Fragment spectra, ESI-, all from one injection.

{"title": "S1", "parentMz": 385.2240, "charge": "1-", "collisionEnergy": 27.5, "peak_list": [[59.013, 7], [163.040, 7, "C9H7O3-"], [249.186, 8, "C16H25O2-"], [267.197, 100, "C16H27O3-"], [268.200, 7], [275.166, 12, "C17H23O3-"], [293.177, 67, "C17H25O4- (loss of C3H8O3)"], [311.187, 12, "C17H27O5- (loss of C3H6O2)"], [367.213, 8, "C20H31O6- (loss of H2O)"], [385.224, 72, "precursor"]]}
-> Ion formula C20H33O7-; adduct and structure open. Confidence 1.00.

{"title": "S2", "parentMz": 387.1460, "charge": "1-", "collisionEnergy": 27.5, "peak_list": [[153.055, 28, "C8H9O3-"], [160.053, 25, "C10H8O2-•"], [177.055, 90, "C10H9O3-"], [178.063, 26, "C10H10O3-•"], [191.071, 31, "C11H11O3-"], [203.071, 97, "C12H11O3-"], [221.082, 100, "C12H13O4-"], [224.069, 27, "C11H12O5-•"], [369.135, 37, "C21H21O6- (loss of H2O)"], [387.147, 47, "precursor"]]}
-> Ion formula C21H23O7-; adduct and structure open. Confidence 1.00.

{"title": "S3", "parentMz": 398.0739, "charge": "1-", "collisionEnergy": 27.5, "peak_list": [[64.018, 42], [85.028, 14], [93.034, 7, "C6H5O-"], [107.013, 16], [133.016, 7], [133.029, 9, "C8H5O2-"], [191.056, 99, "C7H11O6-"], [206.009, 100], [351.073, 7], [398.074, 73, "precursor"]]}
-> Ion formula C16H16NO11-; adduct and structure open. Likely class: Organooxygen compounds. Confidence 1.00.

{"title": "S4", "parentMz": 391.1984, "charge": "1-", "collisionEnergy": 27.5, "peak_list": [[59.013, 100], [71.013, 14], [73.028, 5], [85.028, 6], [89.023, 3], [101.024, 12], [113.024, 6, "C5H5O3-"], [161.045, 8, "C6H9O5-"], [331.177, 27, "C16H27O7- (loss of C2H4O2)"], [332.180, 3]]}
-> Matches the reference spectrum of 2-(hydroxymethyl)-6-[[(1R,4S)-2,2,4-trimethyl-3-oxabicyclo[2.2.2]octan-5-yl]oxy]oxane-3,4,5-triol. Formula C16H28O7, ion [M+CH3COO]-, structure CC1(C)OC2(C)CCC1CC2OC1OC(CO)C(O)C(O)C1O. Stereochemistry is not determined. (Organooxygen compounds).

{"title": "S5", "parentMz": 395.1507, "charge": "1-", "collisionEnergy": 27.5, "peak_list": [[117.034, 26, "C8H5O-"], [119.049, 42, "C8H7O-"], [121.029, 3], [145.029, 100, "C9H5O2-"], [146.032, 5], [163.040, 30, "C9H7O3-"], [231.103, 5, "C14H15O3-"], [249.114, 21, "C14H17O4-"], [313.146, 5, "C19H21O4- (loss of C4H2O2)"], [395.151, 86, "precursor"]]}
-> Ion formula C23H23O6-; adduct and structure open. Likely class: Cinnamic acids and derivatives. Confidence 0.91.

{"title": "S6", "parentMz": 391.1985, "charge": "1-", "collisionEnergy": 27.5, "peak_list": [[59.013, 100], [71.013, 4], [89.023, 2], [101.023, 3], [113.024, 2, "C5H5O3-"], [161.045, 4, "C6H9O5-"], [331.177, 11, "C16H27O7- (loss of C2H4O2)"]]}
-> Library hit: 2-(hydroxymethyl)-6-[[(1R,4S)-2,2,4-trimethyl-3-oxabicyclo[2.2.2]octan-5-yl]oxy]oxane-3,4,5-triol; C16H28O7; [M+CH3COO]-; CC1(C)OC2(C)CCC1CC2OC1OC(CO)C(O)C(O)C1O. Regioisomers cannot be ruled out by MS2. Compound class: Organooxygen compounds.

{"title": "S7", "parentMz": 395.1509, "charge": "1-", "collisionEnergy": 27.5, "peak_list": [[61.987, 47], [117.034, 29, "C8H5O-"], [119.049, 38, "C8H7O-"], [145.029, 100, "C9H5O2-"], [146.032, 5], [163.040, 23, "C9H7O3-"], [249.114, 18, "C14H17O4-"], [313.145, 16, "C19H21O4- (loss of C4H2O2)"], [332.159, 8], [395.151, 78, "precursor"]]}
-> Ion formula C23H23O6-; adduct and structure open. Likely class: Cinnamic acids and derivatives. Confidence 0.91.

{"title": "S8", "parentMz": 398.0738, "charge": "1-", "collisionEnergy": 27.5, "peak_list": [[61.987, 29], [64.018, 21], [85.028, 13], [107.013, 9], [135.045, 19, "C8H7O2-"], [179.035, 22, "C9H7O4-"], [191.056, 100, "C7H11O6-"], [206.009, 88], [335.078, 20], [398.074, 29, "precursor"]]}
-> Ion formula C16H16NO11-; adduct and structure open. Likely class: Organooxygen compounds. Confidence 1.00.

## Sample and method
Study organism: Michelia maudiae
Instrument: Q Exactive
Data set: Reference metabolome of Michelia maudiae, several tissues, redundant spectra removed
